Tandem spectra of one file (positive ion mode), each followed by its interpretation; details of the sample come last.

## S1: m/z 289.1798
peaks = {109.102: (18, "C8H13+"), 173.096: (15, "C12H13O+"), 175.075: (55, "C11H11O2+"), 187.112: (14, "C13H15O+"), 229.158: (11, "C16H21O+ (C2H4O2 lost)"), 231.138: (23, "C15H19O2+ (C3H6O lost)"), 233.117: (48, "C14H17O3+ (C4H8 lost)"), 243.174: (19, "C17H23O+ (CH2O2 lost)"), 271.169: (19, "C18H23O2+ (H2O lost)"), 289.180: (100, "precursor")}
Annotation: Ion formula C18H25O3+; adduct and structure open. Estimated probability 1.00. Eluted at 9.6 min.

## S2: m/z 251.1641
peaks = {119.086: 3, 131.085: (10, "C10H11+"), 145.101: 12, 173.132: (54, "C13H17+ (C2H6O3 lost)"), 191.143: (10, "C13H19O+ (C2H4O2 lost)"), 219.138: (100, "C14H19O2+ (CH4O lost)"), 251.164: (3, "precursor")}
Annotation: Ion C15H23O3+, likely [M+H]+ of C15H22O3; structure open. Estimated probability 0.96. Eluted at 9.6 min.
Possible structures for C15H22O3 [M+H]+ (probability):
  C=C1C2CCC(C)(C)C1CCC(=O)C2C(=O)OC, p=6%
  3-(2-adamantyl)-2-(methoxymethyl)prop-2-enoic acid, COCC(=CC1C2CC3CC(C2)CC1C3)C(=O)O, p=4%
  something else, p=90%

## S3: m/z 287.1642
peaks = {129.018: 18, 145.101: 24, 157.101: 20, 173.132: (49, "C13H17+"), 219.138: (44, "C14H19O2+ (C4H4O lost)"), 227.143: 29, 241.159: (23, "C17H21O+ (CH2O2 lost)"), 269.154: (35, "C18H21O2+ (H2O lost)"), 269.267: 21, 287.165: (100, "precursor")}
Annotation: Ion formula C18H23O3+; adduct and structure open. Estimated probability 1.00. Eluted at 9.6 min.

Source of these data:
Source given for the study: environmental samples
Acquired on: Q Exactive
Preparation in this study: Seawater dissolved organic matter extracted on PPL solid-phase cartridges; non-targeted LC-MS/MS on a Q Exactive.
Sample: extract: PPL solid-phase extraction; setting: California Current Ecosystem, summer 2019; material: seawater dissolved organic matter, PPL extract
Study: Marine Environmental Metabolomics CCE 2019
